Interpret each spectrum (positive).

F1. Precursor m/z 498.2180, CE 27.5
very strong (>50%): 167.0700 [C9H11O3+] | strong (20-50%): 149.0595 [C9H9O2+], 177.0543 [C10H9O3+], 182.0570 [C9H10O4+•], 227.0909 [C11H15O5+] | medium (5-20%): 91.0544 [C7H7+], 107.0493 [C7H7O+], 121.0647 [C8H9O+], 131.0490 [C9H7O+], 133.0284 [C8H5O2+], 137.0593 [C8H9O2+], 140.0464, 159.0437 [C10H7O2+], 165.0540 [C9H9O3+], 197.0804 [C10H13O4+], 209.0806 [C11H13O4+], 271.1170 [C13H19O6+], 301.1271
Annotation?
C20H36NO13+; most likely C20H32O13 as [M+NH4]+. No structure assigned. Confidence 1.00.

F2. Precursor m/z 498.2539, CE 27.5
very strong (>50%): 85.0653 [C5H9O+], 133.1010 [C10H13+], 187.1326 [C10H19O3+] | strong (20-50%): 69.0342 [C4H5O+], 71.0498 [C4H7O+], 109.1014 [C8H13+], 151.1116 [C10H15O+], 169.1220 [C10H17O2+] | medium (5-20%): 57.0343 [C3H5O+], 67.0549 [C5H7+], 81.0704 [C6H9+], 85.0289 [C4H5O2+], 87.0445 [C4H7O2+], 91.0545 [C7H7+], 97.0288 [C5H5O2+], 105.0701 [C8H9+], 107.0858 [C8H11+], 115.0392 [C5H7O3+]
What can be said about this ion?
C21H40NO12+; most likely C21H36O12 as [M+NH4]+. No structure assigned. Confidence 0.99.

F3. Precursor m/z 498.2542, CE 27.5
very strong (>50%): 137.0959 [C9H13O+], 165.0907 [C10H13O2+] | strong (20-50%): 109.1014 [C8H13+], 181.0492 [C9H9O4+], 309.1323 | medium (5-20%): 67.0549 [C5H7+], 81.0340 [C5H5O+], 81.0703 [C6H9+], 93.0702 [C7H9+], 95.0858 [C7H11+], 109.0286 [C6H5O2+], 121.0648 [C8H9O+], 127.0389 [C6H7O3+], 183.1016 [C10H15O3+], 291.1220 | weak (<5%): 95.0495 [C6H7O+], 97.0286 [C5H5O2+], 327.1434
What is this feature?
C21H40NO12+; most likely C21H36O12 as [M+NH4]+. No structure assigned. Confidence 0.98.

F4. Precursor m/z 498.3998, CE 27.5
very strong (>50%): 57.0707 [C4H9+], 89.0601 [C4H9O2+] | strong (20-50%): 71.0861 [C5H11+], 85.1017 [C6H13+], 133.0858 [C6H13O3+], 481.3724 [C25H53O8+ (NH3 lost)] | medium (5-20%): 73.0653 [C4H9O+], 87.0443 [C4H7O2+], 177.1120 [C8H17O4+], 243.2319 [C15H31O2+], 287.2578, 327.2000 | weak (<5%): 55.0550, 69.0704, 107.0706 [C4H11O3+], 117.0912
What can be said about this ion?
C25H56NO8+; most likely C25H52O8 as [M+NH4]+. No structure assigned. Confidence 0.99.
Chance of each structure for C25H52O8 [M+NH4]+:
- CCCCCCCCCCCOCCOCCOCCOCCOCCOCCOCCO (0.47)
- something else (0.53)

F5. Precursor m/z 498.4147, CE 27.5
very strong (>50%): 125.0597 [C7H9O2+], 137.0595 [C8H9O2+] | strong (20-50%): 55.0549 [C4H7+], 57.0707 [C4H9+], 69.0705 [C5H9+], 71.0499 [C4H7O+], 71.0863 [C5H11+], 81.0702 [C6H9+], 83.0861 [C6H11+], 95.0859 [C7H11+], 97.1012 [C7H13+], 109.1012 [C8H13+], 127.0387 [C6H7O3+], 167.0701 [C9H11O3+], 403.3563 [C27H47O2+ (C2H9NO3 lost)] | medium (5-20%): 67.0548 [C5H7+], 85.1015 [C6H13+], 111.1169 [C8H15+]
What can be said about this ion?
C29H56NO5+; most likely C29H52O5 as [M+NH4]+. No structure assigned. Confidence 0.99.

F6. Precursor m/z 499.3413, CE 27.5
very strong (>50%): 217.0856 [C13H13O3+], 219.1010 [C13H15O3+] | strong (20-50%): 123.1169 [C9H15+], 163.0388 [C9H7O3+], 181.0491 [C9H9O4+], 189.0902 [C12H13O2+], 235.0958 [C13H15O4+], 291.1595 [C17H23O4+], 341.2106 [C22H29O3+ (C9H18O2 lost)], 357.2056 [C22H29O4+ (C9H18O lost)] | medium (5-20%): 57.0706 [C4H9+], 69.0705 [C5H9+], 151.0385 [C8H7O3+], 161.0961 [C11H13O+], 175.0752 [C11H11O2+], 275.1632, 285.1477, 359.2200
What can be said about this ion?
Ion formula C31H47O5+; adduct and structure open. Confidence 1.00.
Chance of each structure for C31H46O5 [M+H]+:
- C=C(C)C1CCC(C)(O)C1CC1=C(O)C(CC=C(C)C)(CC=C(C)C)C(=O)C(C(=O)C(C)CC)=C1O (0.13)
- CCC(C)C(=O)C1=C(O)C(C2CC3(C(C)C)CCC2(C)O3)=C(O)C(CC=C(C)C)(CC=C(C)C)C1=O (0.05)
- something else (0.82)

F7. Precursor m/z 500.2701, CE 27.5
very strong (>50%): 69.0342 [C4H5O+], 109.1014 [C8H13+], 145.1222 [C8H17O2+], 189.1482 [C10H21O3+] | strong (20-50%): 57.0343 [C3H5O+], 71.0498 [C4H7O+], 71.0861 [C5H11+], 85.0289 [C4H5O2+], 87.0445 [C4H7O2+], 97.0288 [C5H5O2+], 99.0807 [C6H11O+], 115.0390 [C5H7O3+], 133.0493 [C5H9O4+], 177.0542 [C10H9O3+] | medium (5-20%): 67.0550 [C5H7+], 127.1117 [C8H15O+], 145.0284 [C9H5O2+], 171.1378 [C10H19O2+]
Annotation?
C21H42NO12+; most likely C21H38O12 as [M+NH4]+. No structure assigned. Confidence 0.98.

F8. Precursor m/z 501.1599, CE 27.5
very strong (>50%): 145.0283 [C9H5O2+], 177.0543 [C10H9O3+] | strong (20-50%): 117.0335 [C8H5O+] | medium (5-20%): 81.0340 [C5H5O+], 89.0389 [C7H5+], 149.0595 [C9H9O2+] | weak (<5%): 69.0341, 321.0960 [C16H17O7+ (C6H12O6 lost)], 339.1071
What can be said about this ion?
Ion formula C22H29O13+; adduct and structure open. Confidence 0.99.

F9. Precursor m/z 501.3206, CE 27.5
very strong (>50%): 69.0342 [C4H5O+], 83.0496 [C5H7O+], 95.0495 [C6H7O+], 113.0599 [C6H9O2+] | strong (20-50%): 59.0499 [C3H7O+], 67.0549 [C5H7+], 145.0858 [C7H13O3+], 469.2941 [C29H41O5+ (CH4O lost)] | medium (5-20%): 71.0497 [C4H7O+], 85.0652 [C5H9O+], 87.0444 [C4H7O2+], 105.0701 [C8H9+], 107.0860 [C8H11+], 127.0753 [C7H11O2+], 133.1007 [C10H13+], 451.2839 [C29H39O4+ (CH6O2 lost)], 483.3096 [C30H43O5+ (H2O lost)], 501.3155 [precursor]
Identity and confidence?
Ion formula C30H45O6+; adduct and structure open. Confidence 1.00.

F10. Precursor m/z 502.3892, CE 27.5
very strong (>50%): 81.0704 [C6H9+], 93.0703 [C7H9+], 95.0861 [C7H11+], 105.0702 [C8H9+], 107.0858 [C8H11+], 109.1014 [C8H13+], 119.0857 [C9H11+], 121.1009 [C9H13+], 131.0854 [C10H11+], 145.1011 [C11H13+], 421.3080, 439.3224 [C29H43O3+ (C2H9NO lost)] | strong (20-50%): 67.0548 [C5H7+], 133.1010 [C10H13+], 161.1318 [C12H17+], 189.1636 [C14H21+], 207.1748 [C14H23O+], 467.3140
Best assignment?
C31H52NO4+; most likely C31H48O4 as [M+NH4]+. No structure assigned. Confidence 0.91.

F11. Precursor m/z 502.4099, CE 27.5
very strong (>50%): 67.0549 [C5H7+], 109.1014 [C8H13+] | strong (20-50%): 57.0706 [C4H9+], 71.0862 [C5H11+], 229.1432 [C12H21O4+], 313.2727, 467.3724 [C28H51O5+ (H2O + NH3 lost)] | medium (5-20%): 55.0550 [C4H7+], 57.0342 [C3H5O+], 69.0705 [C5H9+], 81.0704 [C6H9+], 83.0861 [C6H11+], 85.1016 [C6H13+], 95.0859 [C7H11+], 119.0859 [C9H11+], 173.1171 [C9H17O3+] | weak (<5%): 59.0499, 91.0548
What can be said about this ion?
Tentative composition C28H56NO6+.

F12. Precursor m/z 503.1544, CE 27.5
very strong (>50%): 145.0282 [C9H5O2+], 177.0542 [C10H9O3+] | strong (20-50%): 117.0335 [C8H5O+] | medium (5-20%): 81.0340 [C5H5O+], 85.0288 [C4H5O2+], 89.0389 [C7H5+], 149.0595 [C9H9O2+], 321.0960 | weak (<5%): 69.0340 [C4H5O+], 97.0286, 191.1426, 339.1071 [C16H19O8+ (C9H8O3 lost)]
What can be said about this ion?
Ion formula C25H27O11+; adduct and structure open. Confidence 1.00.

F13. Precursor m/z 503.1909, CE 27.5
very strong (>50%): 137.0595 [C8H9O2+] | strong (20-50%): 175.0751 [C11H11O2+], 311.1270 [C19H19O4+ (C7H12O6 lost)] | medium (5-20%): 69.0341 [C4H5O+], 85.0289 [C4H5O2+], 105.0700 [C8H9+], 119.0854 [C9H11+], 122.0360, 133.1008 [C10H13+], 161.0595 [C10H9O2+], 173.1319 [C13H17+], 187.0748 [C12H11O2+], 191.0853 [C15H11+], 191.1427 [C13H19O+], 219.0801 [C16H11O+], 251.1061 [C17H15O2+], 279.1010 [C18H15O3+], 323.1269
What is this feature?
Ion formula C26H31O10+; adduct and structure open. Confidence 1.00.

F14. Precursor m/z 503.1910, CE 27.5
very strong (>50%): 137.0596 [C8H9O2+] | strong (20-50%): 175.0751 [C11H11O2+] | medium (5-20%): 69.0342 [C4H5O+], 85.0289 [C4H5O2+], 97.0287 [C5H5O2+], 122.0361, 161.0596 [C10H9O2+], 191.0852 [C15H11+], 199.0750 [C13H11O2+], 203.0852 [C16H11+], 219.0801 [C16H11O+], 231.0798 [C17H11O+], 251.1060 [C17H15O2+], 259.0748 [C18H11O2+], 279.1010 [C18H15O3+], 291.1007, 311.1270 [C19H19O4+ (C7H12O6 lost)], 323.1273 [C20H19O4+ (C6H12O6 lost)]
Identity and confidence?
Ion formula C26H31O10+; adduct and structure open. Confidence 1.00.

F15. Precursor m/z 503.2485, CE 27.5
very strong (>50%): 69.0342 [C4H5O+], 85.0290 [C4H5O2+], 87.0445 [C4H7O2+], 97.0288 [C5H5O2+], 191.1428 [C13H19O+], 503.2471 [precursor] | strong (20-50%): 57.0343 [C3H5O+], 115.0391 [C5H7O3+], 123.0805 [C8H11O+], 133.0494 [C5H9O4+], 135.0804 [C9H11O+], 165.1271 [C11H17O+] | medium (5-20%): 69.0706 [C5H9+], 95.0495 [C6H7O+], 107.0860 [C8H11+], 176.1197, 193.1589 [C13H21O+], 209.1537 [C13H21O2+]
What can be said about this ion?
Ion formula C24H39O11+; adduct and structure open. Confidence 0.99.

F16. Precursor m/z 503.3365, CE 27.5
very strong (>50%): 93.0703 [C7H9+], 95.0859 [C7H11+], 107.0859 [C8H11+], 119.0856 [C9H11+], 121.1013 [C9H13+], 133.1013 [C10H13+], 485.3261 [C30H45O5+ (H2O lost)], 503.3361 [precursor] | strong (20-50%): 81.0704 [C6H9+], 105.0700 [C8H9+], 109.1014 [C8H13+], 131.0854 [C10H11+], 135.1167 [C10H15+], 145.1011 [C11H13+], 147.1166 [C11H15+], 157.1007 [C12H13+], 421.3132, 467.3156 [C30H43O4+ (2 H2O lost)]
Best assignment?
C30H47O6+; most likely C30H46O6 as [M+H]+. No structure assigned. Confidence 0.86.

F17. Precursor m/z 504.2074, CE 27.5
very strong (>50%): 55.0550 [C4H7+], 59.0499 [C3H7O+], 69.0341 [C4H5O+], 83.0496 [C5H7O+], 85.0289 [C4H5O2+], 97.0287 [C5H5O2+], 101.0600 [C5H9O2+], 175.0388 [C10H7O3+], 207.0650 [C11H11O4+] | strong (20-50%): 81.0339 [C5H5O+], 109.0285 [C6H5O2+], 119.0493 [C8H7O+], 127.0389 [C6H7O3+], 133.1010 [C10H13+], 145.0283 [C9H5O2+], 147.0438 [C9H7O2+], 177.0543 [C10H9O3+], 245.1018 [C11H17O6+]
Which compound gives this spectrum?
C22H34NO12+; most likely C22H30O12 as [M+NH4]+. No structure assigned. Confidence 1.00.
Chance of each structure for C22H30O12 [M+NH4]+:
- COc1cc(C=CC(=O)O)cc(OC)c1OC1OC(COC(=O)CC(C)(C)O)C(O)C(O)C1O (in silico) (0.23)
- something else (0.77)

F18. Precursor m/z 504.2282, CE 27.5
very strong (>50%): 85.0289 [C4H5O2+], 113.0599 [C6H9O2+] | strong (20-50%): 69.0341 [C4H5O+], 95.0495 [C6H7O+], 97.0287 [C5H5O2+], 127.0390 [C6H7O3+], 145.0494 [C6H9O4+] | medium (5-20%): 57.0343 [C3H5O+], 61.0292 [C2H5O2+], 67.0549 [C5H7+], 71.0498 [C4H7O+], 81.0340 [C5H5O+], 85.0652 [C5H9O+], 97.0651 [C6H9O+], 109.0287 [C6H5O2+], 145.0858 [C7H13O3+], 163.0596 [C6H11O5+], 325.1122 [C12H21O10+ (C7H17NO4 lost)]
Identity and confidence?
C19H38NO14+; most likely C19H34O14 as [M+NH4]+. No structure assigned. Confidence 1.00.

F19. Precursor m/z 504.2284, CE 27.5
very strong (>50%): 85.0289 [C4H5O2+], 113.0599 [C6H9O2+] | strong (20-50%): 69.0341 [C4H5O+], 95.0494 [C6H7O+], 97.0287 [C5H5O2+], 127.0389 [C6H7O3+], 145.0494 [C6H9O4+], 145.0858 [C7H13O3+] | medium (5-20%): 57.0343 [C3H5O+], 59.0499 [C3H7O+], 61.0292 [C2H5O2+], 67.0549 [C5H7+], 71.0497 [C4H7O+], 85.0653 [C5H9O+], 87.0444 [C4H7O2+], 109.0288 [C6H5O2+], 163.0600 [C6H11O5+], 325.1120
Best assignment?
C19H38NO14+; most likely C19H34O14 as [M+NH4]+. No structure assigned. Confidence 1.00.

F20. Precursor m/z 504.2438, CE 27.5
very strong (>50%): 176.0829 [C11H12O2+•], 207.1013 [C12H15O3+] | strong (20-50%): 161.0595 [C10H9O2+] | medium (5-20%): 85.0289 [C4H5O2+], 133.0646 [C9H9O+], 151.0754 [C9H11O2+], 175.0752 [C11H11O2+], 177.0541 [C10H9O3+], 177.0907 [C11H13O2+], 192.0779 | weak (<5%): 69.0340, 91.0547, 105.0703, 147.0803, 163.0384 [C9H7O3+]
Annotation?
Tentative composition C23H38NO11+. Confidence 0.58.

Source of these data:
Study organism: Crataegus pinnatifida
Mass spectrometer: Q Exactive
Data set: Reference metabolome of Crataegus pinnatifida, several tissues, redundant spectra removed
